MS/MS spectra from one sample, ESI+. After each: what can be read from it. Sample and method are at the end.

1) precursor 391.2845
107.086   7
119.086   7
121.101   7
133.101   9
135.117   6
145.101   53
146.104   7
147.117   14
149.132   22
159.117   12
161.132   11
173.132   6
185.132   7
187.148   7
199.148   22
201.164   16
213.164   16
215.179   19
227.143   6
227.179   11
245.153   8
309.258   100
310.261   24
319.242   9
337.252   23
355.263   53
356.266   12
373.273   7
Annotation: 12-Ketolithocholic acid, C24H38O4, [M+H]+, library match (level 2). SMILES CC(CCC(=O)O)C1CCC2C3CCC4CC(O)CCC4(C)C3CC(=O)C12C A positional isomer or stereoisomer could give the same spectrum. Belongs to Lipids and lipid-like molecules > Steroids and steroid derivatives. tR 5.7 min.
Annotated peaks: 373.273 C24H37O3+ loss of H2O | 355.263 C24H35O2+ loss of 2 H2O | 337.252 C24H33O+ loss of 3 H2O | 319.242 C24H31+ loss of H8O4 | 309.258 C23H33+ loss of CH6O4 | 245.153 C16H21O2+ loss of C8H18O2 | 227.179 C17H23+ loss of C7H16O4 | 215.179 C16H23+ loss of C8H16O4 | 213.164 C16H21+ loss of C8H18O4 | 201.164 C15H21+ loss of C9H18O4 | 199.148 C15H19+ loss of C9H20O4 | 187.148 C14H19+ | 185.132 C14H17+ | 173.132 C13H17+ | 161.132 C12H17+ | 159.117 C12H15+ | 149.132 C11H17+ | 147.117 C11H15+ | 145.101 C11H13+ | 135.117 C10H15+ | 133.101 C10H13+ | 121.101 C9H13+ | 119.086 C9H11+ | 107.086 C8H11+

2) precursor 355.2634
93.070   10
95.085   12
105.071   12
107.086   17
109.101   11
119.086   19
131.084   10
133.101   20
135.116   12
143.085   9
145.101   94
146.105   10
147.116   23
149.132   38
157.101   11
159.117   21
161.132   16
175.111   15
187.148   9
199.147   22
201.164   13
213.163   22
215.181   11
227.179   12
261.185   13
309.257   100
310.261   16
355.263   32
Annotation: The ion is C24H35O2+. Class: Steroids and steroid derivatives. Possibly formed in the source. tR 5.8 min.
Annotated peaks: 355.263 C24H35O2+ (precursor) | 309.257 C23H33+ loss of CH2O2 | 261.185 C17H25O2+ loss of C7H10 | 227.179 C17H23+ loss of C7H12O2 | 213.163 C16H21+ loss of C8H14O2 | 201.164 C15H21+ loss of C9H14O2 | 199.147 C15H19+ loss of C9H16O2 | 187.148 C14H19+ loss of C10H16O2 | 175.111 C12H15O+ loss of C12H20O | 161.132 C12H17+ loss of C12H18O2 | 159.117 C12H15+ loss of C12H20O2 | 157.101 C12H13+ loss of C12H22O2 | 149.132 C11H17+ | 147.116 C11H15+ | 145.101 C11H13+ | 143.085 C11H11+ | 135.116 C10H15+ | 133.101 C10H13+ | 119.086 C9H11+ | 109.101 C8H13+ | 107.086 C8H11+ | 95.085 C7H11+ | 93.070 C7H9+

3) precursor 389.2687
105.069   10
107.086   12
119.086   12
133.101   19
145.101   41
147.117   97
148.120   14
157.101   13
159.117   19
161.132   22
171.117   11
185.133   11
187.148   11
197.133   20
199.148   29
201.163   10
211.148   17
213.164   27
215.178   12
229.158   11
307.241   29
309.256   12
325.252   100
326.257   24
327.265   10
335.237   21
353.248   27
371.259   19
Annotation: The ion is C24H37O4+. Class: Steroids and steroid derivatives. tR 5.8 min.
Annotated peaks: 371.259 C24H35O3+ loss of H2O | 353.248 C24H33O2+ loss of 2 H2O | 335.237 C24H31O+ loss of 3 H2O | 325.252 C23H33O+ loss of CH2O2 + H2O | 309.256 C23H33+ loss of CH4O4 | 307.241 C23H31+ loss of CH6O4 | 229.158 C16H21O+ loss of C8H16O3 | 215.178 C16H23+ loss of C8H14O4 | 213.164 C16H21+ loss of C8H16O4 | 211.148 C16H19+ loss of C8H18O4 | 201.163 C15H21+ loss of C9H16O4 | 199.148 C15H19+ loss of C9H18O4 | 197.133 C15H17+ loss of C9H20O4 | 187.148 C14H19+ | 185.133 C14H17+ | 171.117 C13H15+ | 161.132 C12H17+ | 159.117 C12H15+ | 157.101 C12H13+ | 147.117 C11H15+ | 145.101 C11H13+ | 133.101 C10H13+ | 119.086 C9H11+ | 107.086 C8H11+ | 105.069 C8H9+

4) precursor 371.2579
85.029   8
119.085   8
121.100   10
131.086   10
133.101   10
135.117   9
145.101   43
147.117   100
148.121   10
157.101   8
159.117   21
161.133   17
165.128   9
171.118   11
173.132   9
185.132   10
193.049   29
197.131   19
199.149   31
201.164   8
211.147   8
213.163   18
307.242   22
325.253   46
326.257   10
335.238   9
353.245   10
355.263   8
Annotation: The ion is C24H35O3+. Class: Steroids and steroid derivatives. tR 5.8 min.
Annotated peaks: 353.245 C24H33O2+ loss of H2O | 335.238 C24H31O+ loss of 2 H2O | 325.253 C23H33O+ loss of CH2O2 | 307.242 C23H31+ loss of CH2O2 + H2O | 213.163 C16H21+ loss of C8H14O3 | 201.164 C15H21+ loss of C9H14O3 | 199.149 C15H19+ loss of C9H16O3 | 185.132 C14H17+ loss of C10H18O3 | 173.132 C13H17+ loss of C11H18O3 | 165.128 C11H17O+ | 161.133 C12H17+ | 159.117 C12H15+ | 157.101 C12H13+ | 147.117 C11H15+ | 145.101 C11H13+ | 135.117 C10H15+ | 133.101 C10H13+ | 131.086 C10H11+ | 121.100 C9H13+ | 119.085 C9H11+ | 85.029 C4H5O2+

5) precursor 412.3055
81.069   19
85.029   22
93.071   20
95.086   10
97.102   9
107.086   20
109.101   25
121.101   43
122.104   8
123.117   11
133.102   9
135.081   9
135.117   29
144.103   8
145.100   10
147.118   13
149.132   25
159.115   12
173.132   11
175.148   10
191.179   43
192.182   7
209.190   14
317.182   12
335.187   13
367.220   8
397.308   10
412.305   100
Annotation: [M+H]+ of CAR 16:2;O, C23H41NO5 (rule-based lipid annotation). The places of the oxygens and of any double bond are not determined. tR 5.8 min.
Annotated peaks: 412.305 C23H42NO5+ (precursor) | 209.190 C14H25O+ | 191.179 C14H23+ | 175.148 C13H19+ | 173.132 C13H17+ | 149.132 C11H17+ | 147.118 C11H15+ | 144.103 C7H14NO2+ | 135.117 C10H15+ | 133.102 C10H13+ | 123.117 C9H15+ | 121.101 C9H13+ | 109.101 C8H13+ | 107.086 C8H11+ | 95.086 C7H11+ | 93.071 C7H9+ | 81.069 C6H9+

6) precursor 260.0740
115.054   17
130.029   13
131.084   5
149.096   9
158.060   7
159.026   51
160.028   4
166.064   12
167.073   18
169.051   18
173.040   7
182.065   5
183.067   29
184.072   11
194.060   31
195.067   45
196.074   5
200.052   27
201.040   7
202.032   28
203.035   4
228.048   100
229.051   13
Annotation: The ion is C14H14NO2S+. tR 5.9 min.
Annotated peaks: 228.048 C13H10NOS+ loss of CH4O | 202.032 C11H8NOS+ loss of C3H6O | 200.052 C12H10NS+ loss of C2H4O2 | 195.067 C13H9NO+• | 194.060 C13H8NO+ loss of CH6OS | 169.051 C11H7NO+• | 167.073 C12H9N+• | 166.064 C12H8N+ loss of C2H6O2S | 159.026 C10H7S+ loss of C4H7NO2 | 158.060 C10H8NO+ loss of C4H6OS | 115.054 C9H7+ loss of C5H7NO2S

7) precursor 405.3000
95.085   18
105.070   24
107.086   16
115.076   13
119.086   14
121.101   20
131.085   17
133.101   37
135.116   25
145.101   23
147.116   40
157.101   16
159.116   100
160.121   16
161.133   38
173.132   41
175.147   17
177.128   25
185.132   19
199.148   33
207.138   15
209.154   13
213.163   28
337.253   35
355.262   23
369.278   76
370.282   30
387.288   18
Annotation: The ion is C25H41O4+. Class: Steroids and steroid derivatives. tR 5.9 min.
Annotated peaks: 387.288 C25H39O3+ loss of H2O | 369.278 C25H37O2+ loss of 2 H2O | 355.262 C24H35O2+ loss of CH6O2 | 337.253 C24H33O+ loss of CH8O3 | 213.163 C16H21+ loss of C9H20O4 | 209.154 C13H21O2+ loss of C12H20O2 | 207.138 C13H19O2+ loss of C12H22O2 | 199.148 C15H19+ | 185.132 C14H17+ | 177.128 C12H17O+ | 175.147 C13H19+ | 173.132 C13H17+ | 161.133 C12H17+ | 159.116 C12H15+ | 157.101 C12H13+ | 147.116 C11H15+ | 145.101 C11H13+ | 135.116 C10H15+ | 133.101 C10H13+ | 131.085 C10H11+ | 121.101 C9H13+ | 119.086 C9H11+ | 115.076 C6H11O2+ | 107.086 C8H11+ | 105.070 C8H9+ | 95.085 C7H11+

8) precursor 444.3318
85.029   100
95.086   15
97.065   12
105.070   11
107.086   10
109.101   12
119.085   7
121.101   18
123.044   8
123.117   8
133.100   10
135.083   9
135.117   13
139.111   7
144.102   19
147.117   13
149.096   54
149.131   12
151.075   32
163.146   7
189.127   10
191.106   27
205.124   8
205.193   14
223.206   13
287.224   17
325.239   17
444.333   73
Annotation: acylcarnitine; CAR 17:1;O2; C24H45NO6; [M+H]+. Only the carbons, unsaturation and extra oxygens of the chain are known. tR 5.9 min.
Annotated peaks: 444.333 C24H46NO6+ (precursor) | 325.239 C22H31NO+• | 223.206 C15H27O+ | 191.106 C12H15O2+ | 189.127 C13H17O+ | 151.075 C9H11O2+ | 149.096 C10H13O+ | 147.117 C11H15+ | 144.102 C7H14NO2+ | 139.111 C9H15O+ | 135.117 C10H15+ | 133.100 C10H13+ | 123.117 C9H15+ | 123.044 C7H7O2+ | 121.101 C9H13+ | 119.085 C9H11+ | 109.101 C8H13+ | 107.086 C8H11+ | 105.070 C8H9+ | 97.065 C6H9O+ | 95.086 C7H11+ | 85.029 C4H5O2+

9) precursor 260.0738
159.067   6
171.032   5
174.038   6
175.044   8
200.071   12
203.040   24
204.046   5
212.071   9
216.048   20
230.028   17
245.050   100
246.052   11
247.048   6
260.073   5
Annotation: Likely formula C14H13NO2S ([M+H]+, ion C14H14NO2S+). tR 6.0 min.
Annotated peaks: 260.073 C14H14NO2S+ (precursor) | 245.050 C13H11NO2S+• | 216.048 C12H10NOS+ loss of C2H4O | 212.071 C13H10NO2+ loss of CH4S | 203.040 C11H9NOS+• | 200.071 C12H10NO2+ loss of C2H4S | 174.038 C10H8NS+ loss of C4H6O2

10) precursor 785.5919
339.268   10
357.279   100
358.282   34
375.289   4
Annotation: The ion is C48H81O8+. Class: Steroids and steroid derivatives. tR 6.1 min.
Annotated peaks: 375.289 C24H39O3+ | 357.279 C24H37O2+ | 339.268 C24H35O+

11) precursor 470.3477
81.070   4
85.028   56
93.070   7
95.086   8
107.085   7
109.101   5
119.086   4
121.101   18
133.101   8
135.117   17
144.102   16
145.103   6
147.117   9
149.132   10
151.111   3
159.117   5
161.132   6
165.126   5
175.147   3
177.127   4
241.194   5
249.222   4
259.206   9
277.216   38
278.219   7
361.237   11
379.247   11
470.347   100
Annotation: Level 3: CAR 19:2;O2 | C26H47NO6 | [M+H]+. tR 6.1 min.
Annotated peaks: 470.347 C26H48NO6+ (precursor) | 277.216 C18H29O2+ loss of C8H19NO4 | 249.222 C17H29O+ | 241.194 C18H25+ | 177.127 C12H17O+ | 175.147 C13H19+ | 165.126 C11H17O+ | 161.132 C12H17+ | 159.117 C12H15+ | 151.111 C10H15O+ | 149.132 C11H17+ | 147.117 C11H15+ | 144.102 C7H14NO2+ | 135.117 C10H15+ | 133.101 C10H13+ | 121.101 C9H13+ | 119.086 C9H11+ | 109.101 C8H13+ | 107.085 C8H11+ | 95.086 C7H11+ | 93.070 C7H9+ | 85.028 C4H5O2+ | 81.070 C6H9+

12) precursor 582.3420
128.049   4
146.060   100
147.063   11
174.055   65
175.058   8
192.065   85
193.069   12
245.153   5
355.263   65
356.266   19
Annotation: No confident match or formula. tR 6.2 min.

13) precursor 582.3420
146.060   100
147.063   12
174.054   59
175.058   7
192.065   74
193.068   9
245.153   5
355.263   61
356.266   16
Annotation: No confident match or formula. tR 6.2 min.

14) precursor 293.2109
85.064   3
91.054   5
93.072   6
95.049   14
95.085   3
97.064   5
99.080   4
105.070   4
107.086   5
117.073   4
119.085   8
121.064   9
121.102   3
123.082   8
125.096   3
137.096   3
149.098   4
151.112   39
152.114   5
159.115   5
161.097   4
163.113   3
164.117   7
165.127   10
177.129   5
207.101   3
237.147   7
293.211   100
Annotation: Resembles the [M+H-H2O]+ spectrum of FA 18:3;O (m/z 277.2162); the precursor differs by +O. Ion formula C18H29O3+. The link is tentative. tR 6.3 min.
Annotated peaks: 293.211 C18H29O3+ (precursor) | 237.147 C14H21O3+ loss of C4H8 | 165.127 C11H17O+ loss of C7H12O2 | 161.097 C11H13O+ loss of C7H16O2 | 151.112 C10H15O+ loss of C8H14O2 | 137.096 C9H13O+ loss of C9H16O2 | 125.096 C8H13O+ loss of C10H16O2 | 121.102 C9H13+ loss of C9H16O3 | 121.064 C8H9O+ loss of C10H20O2 | 119.085 C9H11+ loss of C9H18O3 | 107.086 C8H11+ loss of C10H18O3 | 105.070 C8H9+ loss of C10H20O3 | 99.080 C6H11O+ loss of C12H18O2 | 97.064 C6H9O+ loss of C12H20O2 | 95.085 C7H11+ loss of C11H18O3 | 95.049 C6H7O+ loss of C12H22O2 | 91.054 C7H7+

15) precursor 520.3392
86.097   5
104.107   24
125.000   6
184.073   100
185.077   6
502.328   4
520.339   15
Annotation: lysophosphatidylcholine; LPC 18:2; C26H50NO7P; [M+H]+. tR 6.4 min.
Annotated peaks: 520.339 C26H51NO7P+ (precursor) | 502.328 C26H49NO6P+ loss of H2O | 184.073 C5H15NO4P+ | 125.000 C2H6O4P+ | 104.107 C5H14NO+ | 86.097 C5H12N+

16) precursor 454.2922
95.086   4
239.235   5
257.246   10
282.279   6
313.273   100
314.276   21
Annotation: [M+H]+ of LPE 16:0, C21H44NO7P (rule-based lipid annotation). tR 6.4 min.
Annotated peaks: 313.273 C19H37O3+ loss of C2H8NO4P | 282.279 C18H36NO+ loss of C3H9O6P | 95.086 C7H11+

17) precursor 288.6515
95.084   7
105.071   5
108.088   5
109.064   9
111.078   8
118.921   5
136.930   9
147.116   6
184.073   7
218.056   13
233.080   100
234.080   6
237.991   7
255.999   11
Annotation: No confident match or formula. tR 6.4 min.

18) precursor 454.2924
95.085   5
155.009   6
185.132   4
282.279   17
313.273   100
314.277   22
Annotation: [M+H]+ of LPE 16:0, C21H44NO7P (rule-based lipid annotation). tR 6.5 min.
Annotated peaks: 313.273 C19H37O3+ loss of C2H8NO4P | 282.279 C18H36NO+ loss of C3H9O6P | 185.132 C14H17+ | 155.009 C3H8O5P+ | 95.085 C7H11+

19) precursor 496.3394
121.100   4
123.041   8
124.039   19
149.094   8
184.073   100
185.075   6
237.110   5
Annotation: The ion is C24H51NO7P+. Class: Glycerophospholipids. tR 6.6 min.
Annotated peaks: 184.073 C5H15NO4P+ | 124.039 C6H6NO2+

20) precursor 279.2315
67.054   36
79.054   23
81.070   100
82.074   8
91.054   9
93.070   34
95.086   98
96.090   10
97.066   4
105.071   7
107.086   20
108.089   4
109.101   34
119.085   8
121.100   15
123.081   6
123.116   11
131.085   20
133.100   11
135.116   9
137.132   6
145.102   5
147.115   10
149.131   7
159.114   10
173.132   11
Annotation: The ion is C18H31O2+. Class: Fatty Acyls. tR 6.6 min.
Annotated peaks: 145.102 C11H13+ loss of C7H18O2 | 137.132 C10H17+ loss of C8H14O2 | 135.116 C10H15+ loss of C8H16O2 | 131.085 C10H11+ loss of C8H20O2 | 123.116 C9H15+ loss of C9H16O2 | 123.081 C8H11O+ loss of C10H20O | 121.100 C9H13+ loss of C9H18O2 | 119.085 C9H11+ loss of C9H20O2 | 109.101 C8H13+ loss of C10H18O2 | 107.086 C8H11+ loss of C10H20O2 | 95.086 C7H11+ loss of C11H20O2 | 93.070 C7H9+ loss of C11H22O2 | 91.054 C7H7+ loss of C11H24O2 | 81.070 C6H9+ loss of C12H22O2 | 79.054 C6H7+ | 67.054 C5H7+

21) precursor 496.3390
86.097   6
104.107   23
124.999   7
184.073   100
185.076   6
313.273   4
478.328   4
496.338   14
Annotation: LPC 16:0, C24H50NO7P, [M+H]+; lysophosphatidylcholine by its class-specific fragments. tR 6.6 min.
Annotated peaks: 496.338 C24H51NO7P+ (precursor) | 478.328 C24H49NO6P+ loss of H2O | 313.273 C19H37O3+ loss of C5H14NO4P | 184.073 C5H15NO4P+ | 124.999 C2H6O4P+ | 104.107 C5H14NO+ | 86.097 C5H12N+

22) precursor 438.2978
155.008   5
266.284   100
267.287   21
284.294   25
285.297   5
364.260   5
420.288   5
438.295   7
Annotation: [M+H]+ of C21H44NO6P. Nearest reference: LPE O-16:1; the fit is partial. Belongs to ether lysophosphatidylethanolamine. tR 6.7 min.
Annotated peaks: 438.295 C21H45NO6P+ (precursor) | 420.288 C21H43NO5P+ loss of H2O | 364.260 C18H39NO4P+ loss of C3H6O2 | 284.294 C18H38NO+ loss of C3H7O5P | 266.284 C18H36N+ loss of C3H9O6P

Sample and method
Organism: Mus musculus
Acquired on: maXis
Preparation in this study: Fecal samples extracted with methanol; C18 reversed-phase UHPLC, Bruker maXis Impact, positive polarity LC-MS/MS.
Sample metadata: extract: methanol; method: C18 RP-UHPLC, positive mode, maXis Impact; material: feces
Study: SEED Mouse Fecal
